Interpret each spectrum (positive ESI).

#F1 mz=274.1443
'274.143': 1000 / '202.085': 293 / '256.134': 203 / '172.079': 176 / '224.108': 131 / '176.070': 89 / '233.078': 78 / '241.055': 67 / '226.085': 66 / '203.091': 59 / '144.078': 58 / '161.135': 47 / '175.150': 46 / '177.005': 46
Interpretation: Composition C16H20NO3+; not identified further. Confidence 0.95. Retention 2.4 min.
Peaks: 176.070: C10H10NO2+ (loss of C6H10O) | 202.085: C12H12NO2+ (loss of C4H8O) | 224.108: C15H14NO+ (loss of CH6O2) | 226.085: C14H12NO2+ (loss of C2H8O) | 256.134: C16H18NO2+ (loss of H2O) | 274.143: precursor

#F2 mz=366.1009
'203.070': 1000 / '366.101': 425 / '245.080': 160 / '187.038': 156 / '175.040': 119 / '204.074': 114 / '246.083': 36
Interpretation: Composition C17H20NO6S+; not identified further. Class: Coumarins and derivatives. Confidence 0.98. Retention 2.4 min.
Peaks: 175.040: C10H7O3+ (loss of C7H13NO3S) | 187.038: C11H7O3+ (loss of C6H13NO3S) | 203.070: C12H11O3+ (loss of C5H9NO3S) | 245.080: C14H13O4+ (loss of C3H7NO2S) | 366.101: precursor

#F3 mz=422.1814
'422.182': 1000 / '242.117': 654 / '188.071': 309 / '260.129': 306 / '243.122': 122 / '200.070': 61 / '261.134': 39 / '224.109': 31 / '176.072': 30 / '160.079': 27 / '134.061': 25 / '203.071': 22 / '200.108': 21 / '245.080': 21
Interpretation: Ion C21H28NO8+, likely [M+H]+ of C21H27NO8; structure open. Class: Quinolines and derivatives. Confidence 0.97. Retention 2.5 min.
Peaks: 176.072: C10H10NO2+ | 188.071: C11H10NO2+ | 200.070: C12H10NO2+ | 224.109: C15H14NO+ (loss of C6H14O7) | 242.117: C15H16NO2+ (loss of C6H12O6) | 260.129: C15H18NO3+ (loss of C6H10O5) | 422.182: precursor

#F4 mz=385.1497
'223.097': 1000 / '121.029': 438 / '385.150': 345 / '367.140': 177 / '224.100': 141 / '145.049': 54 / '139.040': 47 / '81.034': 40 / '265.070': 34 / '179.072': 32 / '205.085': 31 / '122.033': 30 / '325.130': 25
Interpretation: Composition C18H25O9+; not identified further. Confidence 0.99. Retention 2.5 min.
Peaks: 81.034: C5H5O+ | 121.029: C7H5O2+ | 139.040: C7H7O3+ | 145.049: C6H9O4+ | 223.097: C12H15O4+ (loss of C6H10O5) | 367.140: C18H23O8+ (loss of H2O) | 385.150: precursor

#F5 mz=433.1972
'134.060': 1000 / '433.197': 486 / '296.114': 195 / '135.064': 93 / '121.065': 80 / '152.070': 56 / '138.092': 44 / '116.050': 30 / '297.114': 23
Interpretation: Ion C22H29N2O7+, likely [M+H]+ of C22H28N2O7; structure open. Class: Benzene and substituted derivatives. Confidence 0.99. Retention 2.5 min.
Candidates for C22H28N2O7 [M+H]+, with the chance of each: CNc1ccccc1C(=O)OCC1OC(Oc2ccc(CCN)cc2)C(O)C(O)C1O (in silico) 0.19 | something else 0.81
Peaks: 121.065: C8H9O+ | 134.060: C8H8NO+ | 138.092: C8H12NO+ | 152.070: C8H10NO2+ | 296.114: C14H18NO6+ (loss of C8H11NO) | 433.197: precursor

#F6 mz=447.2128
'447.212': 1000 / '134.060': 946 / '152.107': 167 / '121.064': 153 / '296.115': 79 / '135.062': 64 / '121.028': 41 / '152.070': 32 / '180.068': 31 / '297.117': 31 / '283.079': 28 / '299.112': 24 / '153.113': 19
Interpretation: Ion C23H31N2O7+, likely [M+H]+ of C23H30N2O7; structure open. Class: Benzene and substituted derivatives. Confidence 0.95. Retention 2.6 min.
Candidates for C23H30N2O7 [M+H]+, with the chance of each: CNCCc1ccc(OC2OC(COC(=O)c3ccccc3NC)C(O)C(O)C2O)cc1 (in silico) 0.18 | something else 0.82
Peaks: 121.028: C7H5O2+ | 121.064: C8H9O+ | 134.060: C8H8NO+ | 152.107: C9H14NO+ | 296.115: C14H18NO6+ (loss of C9H13NO) | 447.212: precursor

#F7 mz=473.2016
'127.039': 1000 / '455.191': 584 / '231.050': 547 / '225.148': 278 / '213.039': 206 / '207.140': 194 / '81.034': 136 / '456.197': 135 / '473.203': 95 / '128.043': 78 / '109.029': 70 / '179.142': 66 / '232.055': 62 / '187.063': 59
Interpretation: Composition C22H33O11+; not identified further. Confidence 0.97. Retention 2.6 min.
Peaks: 81.034: C5H5O+ | 109.029: C6H5O2+ | 127.039: C6H7O3+ | 179.142: C12H19O+ | 213.039: C9H9O6+ | 225.148: C13H21O3+ | 231.050: C9H11O7+ | 455.191: C22H31O10+ (loss of H2O) | 473.203: precursor

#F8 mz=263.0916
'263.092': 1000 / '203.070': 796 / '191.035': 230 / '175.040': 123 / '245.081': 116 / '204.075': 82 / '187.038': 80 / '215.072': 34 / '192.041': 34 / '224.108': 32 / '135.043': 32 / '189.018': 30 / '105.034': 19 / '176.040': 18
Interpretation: Composition C14H15O5+; not identified further. Class: Coumarins and derivatives. Confidence 1.00. Retention 2.7 min.
Peaks: 175.040: C10H7O3+ (loss of C4H8O2) | 187.038: C11H7O3+ (loss of C3H8O2) | 191.035: C10H7O4+ (loss of C4H8O) | 203.070: C12H11O3+ (loss of C2H4O2) | 215.072: C13H11O3+ (loss of CH4O2) | 245.081: C14H13O4+ (loss of H2O) | 263.092: precursor

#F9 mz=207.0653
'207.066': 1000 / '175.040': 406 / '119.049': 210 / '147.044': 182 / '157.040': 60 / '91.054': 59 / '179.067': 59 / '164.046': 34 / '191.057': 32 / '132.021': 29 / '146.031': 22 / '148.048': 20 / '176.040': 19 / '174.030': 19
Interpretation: Composition C11H11O4+; not identified further. Class: Cinnamic acids and derivatives. Confidence 1.00. Retention 2.8 min.
Peaks: 91.054: C7H7+ (loss of C4H4O4) | 119.049: C8H7O+ (loss of C3H4O3) | 147.044: C9H7O2+ (loss of C2H4O2) | 175.040: C10H7O3+ (loss of CH4O) | 207.066: precursor

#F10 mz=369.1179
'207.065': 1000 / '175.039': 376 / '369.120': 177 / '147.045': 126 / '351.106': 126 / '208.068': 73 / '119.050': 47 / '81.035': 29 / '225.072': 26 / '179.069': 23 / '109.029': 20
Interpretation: Composition C17H21O9+; not identified further. Class: Cinnamic acids and derivatives. Confidence 1.00. Retention 2.8 min.
Peaks: 119.050: C8H7O+ | 147.045: C9H7O2+ | 175.039: C10H7O3+ (loss of C7H14O6) | 207.065: C11H11O4+ (loss of C6H10O5) | 351.106: C17H19O8+ (loss of H2O) | 369.120: precursor

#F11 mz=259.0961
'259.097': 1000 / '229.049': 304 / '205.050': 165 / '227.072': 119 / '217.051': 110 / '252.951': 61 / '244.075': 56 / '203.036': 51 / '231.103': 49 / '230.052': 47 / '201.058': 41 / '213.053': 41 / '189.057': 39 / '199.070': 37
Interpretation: Composition C15H15O4+; not identified further. Confidence 1.00. Retention 2.9 min.
Peaks: 203.036: C11H7O4+ (loss of C4H8) | 205.050: C11H9O4+ (loss of C4H6) | 213.053: C13H9O3+ (loss of C2H6O) | 217.051: C12H9O4+ (loss of C3H6) | 227.072: C14H11O3+ (loss of CH4O) | 229.049: C13H9O4+ (loss of C2H6) | 231.103: C14H15O3+ (loss of CO) | 259.097: precursor

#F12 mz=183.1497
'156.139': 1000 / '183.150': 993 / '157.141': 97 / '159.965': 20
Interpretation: Ion C10H19N2O+, likely [M+H]+ of C10H18N2O; structure open. Confidence 0.99. Retention 2.9 min.
Peaks: 156.139: C9H18NO+ (loss of HCN) | 183.150: precursor

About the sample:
Organism: Citrus sinensis
Instrument: maXis 4G
Preparation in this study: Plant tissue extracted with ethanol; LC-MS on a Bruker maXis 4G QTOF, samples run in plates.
Sample: genotype: rootstock: Swingle; hlb disease rating: 3; strain: Valencia; material: Leaf
Title: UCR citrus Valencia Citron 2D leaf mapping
